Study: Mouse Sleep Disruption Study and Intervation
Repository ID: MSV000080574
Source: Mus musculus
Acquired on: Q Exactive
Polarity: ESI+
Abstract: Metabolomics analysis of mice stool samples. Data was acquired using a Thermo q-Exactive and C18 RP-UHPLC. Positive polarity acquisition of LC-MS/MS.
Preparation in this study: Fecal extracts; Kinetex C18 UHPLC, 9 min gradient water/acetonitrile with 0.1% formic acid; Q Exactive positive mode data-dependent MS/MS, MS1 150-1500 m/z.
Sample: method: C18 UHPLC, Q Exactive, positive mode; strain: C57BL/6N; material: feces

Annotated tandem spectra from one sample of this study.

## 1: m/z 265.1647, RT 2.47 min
59.0496, 100 C3H7O+; 131.0701, 49 C6H11O3+;
103.0753, 13 C5H11O2+; 117.0909, 4 C6H13O2+;
132.0735, 3; 60.0529, 3;
57.0340, 2; 120.0806, 2;
85.0650, 2; 182.0493, 2;
86.0965, 1
Interpretation: C12H25O6+; most likely C12H24O6 as [M+H]+. No structure assigned. Estimated probability 0.99.
Structure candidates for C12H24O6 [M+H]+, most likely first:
0.16 CC(O)COC(C)COC(C)COC(C)C(=O)O (in silico)
0.11 2-[2-(2-hydroxypropoxy)propoxy]propyl 2-hydroxypropanoate, CC(O)COC(C)COC(C)COC(=O)C(C)O
0.03 CC(CO)OCC(C)OCC(C)OCC(O)C=O
0.70 other

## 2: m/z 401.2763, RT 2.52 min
86.0965, 100 C5H12N+; 72.0810, 42 C4H10N+;
143.1179, 28 C7H15N2O+; 231.1704, 20 C11H23N2O3+;
171.1127, 19 C8H15N2O2+; 129.1021, 9 C6H13N2O+;
70.0654, 8 C4H8N+; 355.0924, 7;
245.1856, 7 C12H25N2O3+; 270.1806, 6 C13H24N3O3+;
157.0971, 5 C7H13N2O2+; 225.1594, 5 C12H21N2O2+;
87.0998, 5; 281.0917, 4;
132.1019, 4; 185.1649, 4;
284.1963, 4; 232.1740, 3
Interpretation: C19H37N4O5+; most likely C19H36N4O5 as [M+H]+. No structure assigned. Class: Polypeptides. Estimated probability 0.98.

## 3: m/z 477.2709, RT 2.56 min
187.1440, 100 C9H19N2O2+; 263.1387, 92 C14H19N2O3+;
120.0807, 73 C8H10N+; 116.0706, 71 C5H10NO2+;
215.1391, 56 C10H19N2O3+; 70.0654, 50 C4H8N+;
86.0965, 32 C5H12N+; 264.1420, 15;
101.0710, 11 C4H9N2O+; 362.2074, 9 C19H28N3O4+;
188.1478, 7; 72.0811, 7 C4H10N+;
216.1426, 5; 121.0840, 5;
74.0602, 4 C3H8NO+; 117.0740, 4;
143.1177, 4 C7H15N2O+; 136.0755, 4
Interpretation: C24H37N4O6+; most likely C24H36N4O6 as [M+H]+. No structure assigned. Estimated probability 0.99.
Structure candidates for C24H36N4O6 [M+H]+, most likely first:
0.19 CCC(C)C(NC(=O)C(N)C(C)O)C(=O)NC(Cc1ccccc1)C(=O)N1CCCC1C(=O)O (in silico)
0.03 CC(C)CC(NC(=O)C(N)C(C)O)C(=O)NC(Cc1ccccc1)C(=O)N1CCCC1C(=O)O (in silico)
0.78 other

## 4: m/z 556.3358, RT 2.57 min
72.0811, 100 C4H10N+; 312.1544, 52 C14H22N3O5+;
86.0965, 35 C5H12N+; 213.0869, 32 C9H13N2O4+;
70.0654, 31 C4H8N+; 185.0920, 21 C8H13N2O3+;
120.0808, 12 C8H10N+; 425.2381, 10 C20H33N4O6+;
313.1571, 9; 185.1648, 8 C10H21N2O+;
196.0603, 8 C9H10NO4+; 136.0756, 7 C8H10NO+;
169.1334, 6 C9H17N2O+; 245.1860, 5 C12H25N2O3+;
294.1444, 5 C14H20N3O4+; 55.0547, 5 C4H7+;
73.0844, 5; 197.1283, 4 C10H17N2O2+
Interpretation: C26H46N5O8+; most likely C26H45N5O8 as [M+H]+. No structure assigned. Estimated probability 0.99.

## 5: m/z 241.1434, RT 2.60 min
241.1433, 100 C13H21O4+ precursor; 129.0909, 46 C7H13O2+;
111.0804, 43 C7H11O+; 157.0859, 41 C8H13O3+ loss of C5H8O;
195.1378, 37 C12H19O2+ loss of CH2O2; 129.0545, 37 C6H9O3+;
69.0338, 36 C4H5O+; 69.0702, 29 C5H9+;
93.0699, 28 C7H9+; 83.0493, 26 C5H7O+;
95.0856, 25 C7H11+; 143.0702, 23 C7H11O3+ loss of C6H10O;
177.1274, 22 C12H17O+ loss of CH2O2 + H2O; 139.0753, 21 C8H11O2+;
135.1167, 17 C10H15+; 85.0649, 16 C5H9O+;
81.0700, 16 C6H9+; 83.0856, 15 C6H11+
Interpretation: C13H21O4+; most likely C13H20O4 as [M+H]+. No structure assigned. Estimated probability 0.90.

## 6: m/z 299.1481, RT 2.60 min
135.0804, 100 C9H11O+; 69.0338, 87 C4H5O+;
107.0855, 46 C8H11+; 129.0545, 44 C6H9O3+;
83.0492, 30 C5H7O+; 111.0440, 26 C6H7O2+;
85.0285, 23 C4H5O2+; 147.0652, 21 C6H11O4+;
165.0757, 13 C6H13O5+; 136.0837, 11;
103.0389, 10 C4H7O3+; 87.0441, 9 C4H7O2+;
57.0340, 8 C3H5O+; 99.0440, 6 C5H7O2+;
61.0288, 6 C2H5O2+; 119.0856, 6 C9H11+;
71.0494, 5 C4H7O+; 123.0442, 4 C7H7O2+
Interpretation: C15H23O6+; most likely C15H22O6 as [M+H]+. No structure assigned. Estimated probability 0.98.
Structure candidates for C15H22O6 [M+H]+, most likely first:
0.14 Cc1ccc(C2OCC(O)C(C(O)C(O)CO)O2)cc1C
0.11 Cc1ccc(C2OC(CO)C(O)C(C(O)CO)O2)cc1C
0.05 Cc1ccc(C2OCC(O)C(C(O)C(O)CO)O2)c(C)c1
0.70 other

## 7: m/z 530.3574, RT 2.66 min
86.0965, 100 C5H12N+; 159.1129, 69 C7H15N2O2+;
187.1077, 59 C8H15N2O3+; 72.0811, 51 C4H10N+;
70.0654, 44 C4H8N+; 185.1649, 44 C10H21N2O+;
213.1597, 32 C11H21N2O2+; 282.1808, 30 C14H24N3O3+;
120.0809, 25 C8H10N+; 300.1914, 17 C14H26N3O4+;
381.2505, 13 C19H33N4O4+; 401.1231, 12;
157.1086, 11 C6H13N4O+; 132.1019, 9 C6H14NO2+;
318.2022, 8 C14H28N3O5+; 112.0869, 8 C5H10N3+;
129.1019, 7 C6H13N2O+; 140.0684, 7
Interpretation: C25H48N5O7+; most likely C25H47N5O7 as [M+H]+. No structure assigned. Estimated probability 0.97.

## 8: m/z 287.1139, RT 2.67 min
175.0866, 100 C10H11N2O+; 230.0924, 66 C12H12N3O2+ loss of C2H3NO;
273.0978, 18 C13H13N4O3+ loss of CH2; 186.1023, 15 C11H12N3+;
255.0874, 13 C13H11N4O2+ loss of CH4O; 231.0958, 12;
176.0902, 11; 157.0761, 9 C10H9N2+;
257.1036, 8 C13H13N4O2+ loss of CH2O; 184.0868, 6 C11H10N3+;
269.1354, 5; 274.0998, 4;
202.0971, 3; 243.0879, 3;
240.1961, 3; 86.0963, 3;
70.0654, 2; 257.1892, 2
Interpretation: C14H15N4O3+; most likely C14H14N4O3 as [M+H]+. No structure assigned. Estimated probability 0.94.
Structure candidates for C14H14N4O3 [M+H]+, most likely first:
0.32 10-(methoxymethyl)-7,8-dimethylbenzo[g]pteridine-2,4-dione, COCn1c2nc(=O)[nH]c(=O)c-2nc2cc(C)c(C)cc21
0.08 10-(2-hydroxyethyl)-7,8-dimethylbenzo[g]pteridine-2,4-dione, Cc1cc2nc3c(=O)[nH]c(=O)nc-3n(CCO)c2cc1C
0.04 COCn1c(=O)nc(O)c2nc3cc(C)c(C)cc3nc21 (in silico)
0.03 Cc1cc2c(cc1C)[n+]([O-])c1c(=O)n(C)c(=O)nc-1n2C
0.53 other

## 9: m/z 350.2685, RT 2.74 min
350.2689, 100 C21H36NO3+ precursor; 91.0542, 50 C7H7+;
258.2060, 21 C14H28NO3+ loss of C7H8; 58.0656, 15 C3H8N+;
242.2111, 7 C14H28NO2+; 92.0574, 4;
259.2093, 3; 86.0964, 3 C5H12N+;
123.1168, 2 C9H15+; 70.0654, 2 C4H8N+;
240.1958, 2 C14H26NO2+; 81.0700, 2;
315.1955, 1; 149.1326, 1;
95.0855, 1; 332.2567, 1;
84.0807, 1; 72.0811, 1
Interpretation: Composition C21H36NO3+; not identified further. Estimated probability 0.92.

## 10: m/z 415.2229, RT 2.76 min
86.0965, 100 C5H12N+; 220.1333, 34 C13H18NO2+;
72.0811, 34 C4H10N+; 143.1179, 25 C7H15N2O+;
237.1597, 24 C13H21N2O2+; 250.1436, 23 C14H20NO3+;
245.1857, 22 C12H25N2O3+; 267.1697, 19 C14H23N2O3+;
171.1128, 16 C8H15N2O2+; 70.0654, 14 C4H8N+;
137.0599, 13 C8H9O2+; 415.2227, 8 C23H31N2O5+ precursor;
107.0490, 8 C7H7O+; 284.1970, 7;
87.0998, 4; 116.0705, 4;
149.0597, 4; 120.0811, 4
Interpretation: C23H31N2O5+; most likely C23H30N2O5 as [M+H]+. No structure assigned. Class: Phenols. Estimated probability 0.91.
Structure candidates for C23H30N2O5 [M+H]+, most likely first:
0.21 COc1cc(CCC(=O)NCCCCNC(=O)CCc2ccc(O)cc2)ccc1O (in silico)
0.79 other

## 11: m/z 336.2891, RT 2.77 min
336.2892, 100 C21H38NO2+ precursor; 91.0542, 40 C7H7+;
244.2269, 15 C14H30NO2+ loss of C7H8; 58.0656, 11 C3H8N+;
228.2321, 7 C14H30NO+; 164.0706, 6;
182.0811, 6; 226.2165, 5 C14H28NO+;
92.0575, 4; 245.2302, 2;
210.2213, 2 C14H28N+; 95.0855, 1;
229.2354, 1; 227.2198, 1;
81.0700, 1; 69.0702, 1;
83.0857, 1; 109.1012, 1
Interpretation: C21H38NO2+; most likely C21H38NO2 as [M]+. No structure assigned. Estimated probability 0.92.
Structure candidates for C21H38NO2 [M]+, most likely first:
0.18 C[N+](C)(CCCCCCCCCCC(O)CO)Cc1ccccc1 (in silico)
0.82 other

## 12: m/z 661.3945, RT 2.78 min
215.1391, 100 C10H19N2O3+; 177.0546, 98 C10H9O3+;
70.0654, 70 C4H8N+; 86.0965, 59 C5H12N+;
120.0809, 57 C8H10N+; 72.0811, 38 C4H10N+;
233.1648, 31 C14H21N2O+; 261.1593, 28 C15H21N2O2+;
302.1707, 22 C13H24N3O5+; 159.0915, 14 C10H11N2+;
129.1019, 12 C6H13N2O+; 185.0921, 12 C8H13N2O3+;
216.1424, 12; 200.1392, 11 C9H18N3O2+;
187.1073, 11 C8H15N2O3+; 145.0285, 10 C9H5O2+;
157.0973, 10 C7H13N2O2+; 187.0872, 9 C11H11N2O+
Interpretation: C33H53N6O8+; most likely C33H52N6O8 as [M+H]+. No structure assigned. Estimated probability 0.94.
Structure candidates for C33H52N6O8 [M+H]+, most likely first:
0.14 CC(C)CC(NC(=O)C(N)Cc1ccccc1)C(=O)NC(C(=O)NC(CO)C(=O)N1CCCC1C(=O)NC(C(=O)O)C(C)C)C(C)C (in silico)
0.86 other

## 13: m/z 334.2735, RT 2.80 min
334.2735, 100 C21H36NO2+ precursor; 91.0542, 39 C7H7+;
242.2112, 19 C14H28NO2+ loss of C7H8; 226.2165, 11 C14H28NO+;
58.0656, 9 C3H8N+; 243.2147, 3;
92.0575, 3; 81.0700, 3 C6H9+;
224.2007, 2 C14H26NO+; 227.2197, 2;
95.0855, 1; 69.0701, 1;
121.1010, 1; 84.0809, 1;
163.1479, 1; 107.0853, 1;
161.1325, 1; 133.0648, 1
Interpretation: C21H36NO2+; most likely C21H36NO2 as [M]+. No structure assigned. Estimated probability 0.93.
Structure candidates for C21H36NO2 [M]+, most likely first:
0.22 C[N+](C)(CCCCCCCCCCCC(=O)O)Cc1ccccc1 (in silico)
0.78 other

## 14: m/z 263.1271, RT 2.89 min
139.0752, 100 C8H11O2+; 217.1227, 57 C14H17O2+ loss of CH2O2;
263.1269, 54 C15H19O4+ precursor; 127.0753, 52 C7H11O2+;
93.0698, 52 C7H9+; 111.0804, 38 C7H11O+;
245.1167, 34 C15H17O3+ loss of H2O; 91.0541, 33 C7H7+;
125.0593, 32 C7H9O2+; 55.0184, 28 C3H3O+;
69.0702, 27 C5H9+; 95.0854, 26 C7H11+;
79.0543, 26 C6H7+; 81.0699, 26 C6H9+;
123.0439, 26 C7H7O2+; 135.0804, 22 C9H11O+;
70.0654, 22; 83.0856, 14 C6H11+
Interpretation: Precursor ion composition C15H19O4+; no structure assigned.

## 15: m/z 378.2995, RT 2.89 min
378.3008, 100 C23H40NO3+ precursor; 91.0543, 47 C7H7+;
86.0964, 34 C5H12N+; 72.0810, 28 C4H10N+;
70.0655, 21 C4H8N+; 120.0804, 16 C8H10N+;
84.0808, 15 C5H10N+; 286.2370, 15 C16H32NO3+ loss of C7H8;
81.0700, 12 C6H9+; 121.1009, 12 C9H13+;
95.0855, 11 C7H11+; 58.0656, 11 C3H8N+;
107.0855, 9 C8H11+; 191.1064, 9 C12H15O2+;
109.1009, 9 C8H13+; 105.0699, 9 C8H9+;
93.0696, 9 C7H9+; 359.2704, 7
Interpretation: Composition C23H40NO3+; not identified further. Estimated probability 0.97.
Structure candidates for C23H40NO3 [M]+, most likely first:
0.18 C[N+](C)(CCCCCCCCCCCCC(O)C(=O)O)Cc1ccccc1 (in silico)
0.82 other

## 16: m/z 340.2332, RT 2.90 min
131.0702, 100 C6H11O3+; 59.0496, 83 C3H7O+;
103.0753, 14 C5H11O2+; 132.0735, 7;
323.2059, 6 C15H31O7+ loss of NH3; 117.0909, 6 C6H13O2+;
189.1121, 3; 60.0530, 2;
177.0545, 2; 175.1328, 2;
279.1590, 2; 57.0339, 2;
85.0649, 2; 193.1434, 2;
324.2103, 1; 164.0707, 1
Interpretation: C15H34NO7+; most likely C15H30O7 as [M+NH4]+. No structure assigned. Estimated probability 1.00.
Structure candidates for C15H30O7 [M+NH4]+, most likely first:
0.17 CC(O)COC(C)COC(C)COC(C)COC(C)C(=O)O (in silico)
0.83 other

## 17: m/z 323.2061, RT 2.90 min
59.0496, 100 C3H7O+; 131.0702, 78 C6H11O3+;
103.0753, 15; 117.0908, 6 C6H13O2+;
132.0734, 5; 60.0529, 4;
85.0649, 2; 57.0339, 2 C3H5O+;
189.1119, 1 C9H17O4+; 115.0751, 1 C6H11O2+
Interpretation: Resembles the [M+H]+ spectrum of PPG (5) (CC(O)COC(C)COC(C)COC(C)COC(C)CO, m/z 309.2272); the precursor differs by +O -H2. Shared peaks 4, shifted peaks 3. That gives C15H30O7 ([M+H]+). Reads as CH2 oxidized to a carbonyl. The scaffold is a hypothesis.

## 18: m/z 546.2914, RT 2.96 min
159.0917, 100 C10H11N2+; 86.0965, 40 C5H12N+;
301.1539, 28 C17H21N2O3+; 318.1807, 21 C17H24N3O3+;
70.0654, 14 C4H8N+; 132.0807, 10 C9H10N+;
160.0954, 9; 144.0807, 8 C10H10N+;
274.1184, 7 C14H16N3O3+; 302.1142, 6 C15H16N3O4+;
187.0861, 6 C11H11N2O+; 72.0811, 6 C4H10N+;
130.0649, 6 C9H8N+; 229.1185, 6 C10H17N2O4+;
178.0861, 6 C10H12NO2+; 120.0809, 5 C8H10N+;
302.1562, 5; 170.0597, 4 C11H8NO+
Interpretation: C27H40N5O7+; most likely C27H39N5O7 as [M+H]+. No structure assigned. Class: Polypeptides. Estimated probability 0.99.

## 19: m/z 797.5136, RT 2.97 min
86.0965, 100 C5H12N+; 185.1284, 44 C9H17N2O2+;
229.1544, 38 C11H21N2O3+; 70.0654, 29 C4H8N+;
298.2118, 20 C15H28N3O3+; 157.1337, 16 C8H17N2O+;
226.1186, 14 C10H16N3O3+; 72.0810, 13 C4H10N+;
185.1648, 11 C10H21N2O+; 569.3641, 11;
171.1127, 10 C8H15N2O2+; 456.2798, 9;
213.1590, 9 C11H21N2O2+; 173.0922, 8 C7H13N2O3+;
330.2003, 7; 242.1491, 4 C11H20N3O3+;
254.1488, 4 C12H20N3O3+; 199.1069, 4
Interpretation: C38H69N8O10+; most likely C38H68N8O10 as [M+H]+. No structure assigned. Estimated probability 0.91.

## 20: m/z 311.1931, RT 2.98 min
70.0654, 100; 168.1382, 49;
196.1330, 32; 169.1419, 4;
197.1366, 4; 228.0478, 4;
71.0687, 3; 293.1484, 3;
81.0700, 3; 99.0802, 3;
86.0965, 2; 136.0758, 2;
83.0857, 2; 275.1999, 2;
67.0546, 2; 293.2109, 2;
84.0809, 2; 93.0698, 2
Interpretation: Unknown.

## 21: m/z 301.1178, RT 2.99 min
241.0974, 100 C14H13N2O2+ loss of C2H4O2; 283.1069, 77 C16H15N2O3+ loss of H2O;
107.0491, 62 C7H7O+; 133.0650, 45 C9H9O+;
134.0679, 39; 108.0524, 30;
86.0964, 29; 226.0734, 29 C13H10N2O2+•;
255.1122, 28 C15H15N2O2+ loss of CH2O2; 121.1010, 26 C9H13+;
119.0855, 24 C9H11+; 95.0854, 19 C7H11+;
229.0961, 19 C13H13N2O2+ loss of C3H4O2; 109.1012, 19 C8H13+;
70.0654, 19 C4H8N+; 148.0756, 19 C9H10NO+;
107.0855, 18 C8H11+; 284.1107, 18
Interpretation: Composition C16H17N2O4+; not identified further. Estimated probability 0.98.

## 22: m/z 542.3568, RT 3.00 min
229.1546, 100 C11H21N2O3+; 70.0654, 60 C4H8N+;
86.0965, 43 C5H12N+; 173.1285, 18 C8H17N2O2+;
201.1228, 13 C9H17N2O3+; 150.0583, 13;
120.0807, 12 C8H10N+; 230.1582, 11;
185.0983, 8; 133.0322, 7;
104.0528, 7; 89.0596, 5;
127.0324, 5; 72.0810, 5 C4H10N+;
498.3348, 4; 183.1483, 3;
87.0999, 3; 84.0808, 2
Interpretation: C26H48N5O7+; most likely C26H47N5O7 as [M+H]+. No structure assigned. Estimated probability 0.94.

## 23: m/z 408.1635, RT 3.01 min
355.1173, 100 C20H19O6+ loss of 2 H2O + NH3; 313.1059, 49 C18H17O5+ loss of C2H9NO3;
356.1212, 22; 70.0654, 22;
373.1278, 16 C20H21O7+ loss of H2O + NH3; 100.0756, 15;
86.0964, 15; 196.1331, 10 C11H18NO2+;
314.1088, 9; 168.1380, 9 C10H18NO+;
72.0811, 8; 137.0595, 7 C8H9O2+;
281.0800, 7 C17H13O4+; 120.0806, 6;
119.0853, 5 C9H11+; 391.2090, 5;
95.0852, 5 C7H11+; 81.0699, 3
Interpretation: Composition C20H26NO8+; not identified further. Estimated probability 0.92.

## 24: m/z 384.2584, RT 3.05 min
131.0701, 100 C6H11O3+; 59.0496, 76 C3H7O+;
103.0753, 21 C5H11O2+; 86.0965, 6;
132.0734, 6; 117.0908, 6 C6H13O2+;
367.2327, 5 C17H35O8+ loss of NH3; 70.0656, 5;
189.1120, 4 C9H17O4+; 74.0966, 4;
311.0787, 3; 72.0810, 3;
117.0545, 3; 60.0528, 2;
161.1169, 1; 85.0648, 1;
116.0706, 1; 81.0700, 1
Interpretation: C17H38NO8+; most likely C17H34O8 as [M+NH4]+. No structure assigned. Estimated probability 0.98.

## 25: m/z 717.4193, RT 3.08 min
229.1545, 100 C11H21N2O3+; 70.0654, 59 C4H8N+;
120.0807, 52 C8H10N+; 213.1596, 48 C11H21N2O2+;
185.1647, 48 C10H21N2O+; 86.0965, 41 C5H12N+;
89.0597, 21; 277.1176, 20 C14H17N2O4+;
72.0810, 18 C4H10N+; 132.1018, 12 C6H14NO2+;
133.0858, 10; 230.1581, 10;
360.2279, 10 C20H30N3O3+; 489.2693, 8 C25H37N4O6+;
249.1230, 7 C13H17N2O3+; 209.0925, 6 C10H13N2O3+;
181.0970, 5 C9H13N2O2+; 87.0440, 5 C4H7O2+
Interpretation: C36H57N6O9+; most likely C36H56N6O9 as [M+H]+. No structure assigned. Class: Polypeptides. Estimated probability 0.98.

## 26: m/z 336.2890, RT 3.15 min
336.2890, 100 C21H38NO2+ precursor; 91.0542, 46 C7H7+;
244.2267, 24 C14H30NO2+ loss of C7H8; 58.0656, 15 C3H8N+;
245.2301, 4; 92.0575, 3;
95.0855, 1; 81.0700, 1;
109.1011, 1; 237.1849, 1;
226.2168, 1; 247.1693, 1;
210.1118, 1
Interpretation: C21H38NO2+; most likely C21H38NO2 as [M]+. No structure assigned. Estimated probability 0.92.
Structure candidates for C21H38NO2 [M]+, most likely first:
0.18 C[N+](C)(CCCCCCCCCCC(O)CO)Cc1ccccc1 (in silico)
0.82 other

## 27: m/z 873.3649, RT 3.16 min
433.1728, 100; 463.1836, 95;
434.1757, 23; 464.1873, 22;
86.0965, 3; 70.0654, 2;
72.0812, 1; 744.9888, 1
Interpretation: Unassigned.

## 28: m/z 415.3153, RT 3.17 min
72.0810, 100 C4H10N+; 257.1858, 50 C13H25N2O3+;
415.3169, 45 C22H43N2O5+ precursor; 397.3053, 42 C22H41N2O4+ loss of H2O;
70.0654, 40 C4H8N+; 361.2844, 31 C22H37N2O2+ loss of 3 H2O;
240.1590, 28 C13H22NO3+; 255.1741, 27;
379.2960, 26 C22H39N2O3+ loss of 2 H2O; 239.1743, 24 C13H23N2O2+;
86.0966, 16 C5H12N+; 81.0701, 16 C6H9+;
69.0703, 16 C5H9+; 95.0854, 15 C7H11+;
107.0490, 15 C7H7O+; 343.2732, 13 C22H35N2O+ loss of H8O4;
93.0698, 12 C7H9+; 67.0544, 11 C5H7+
Interpretation: Composition C22H43N2O5+; not identified further. Estimated probability 0.92.

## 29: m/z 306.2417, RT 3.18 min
306.2417, 100 C19H32NO2+ precursor; 91.0541, 53 C7H7+;
214.1799, 26 C12H24NO2+ loss of C7H8; 58.0655, 15 C3H8N+;
215.1834, 4; 92.0574, 3
Interpretation: C19H32NO2+; most likely C19H32NO2 as [M]+. No structure assigned. Class: Benzene and substituted derivatives. Estimated probability 0.98.
Structure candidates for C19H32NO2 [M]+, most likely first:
0.21 C[N+](C)(CCCCCCCCCC(=O)O)Cc1ccccc1 (in silico)
0.79 other
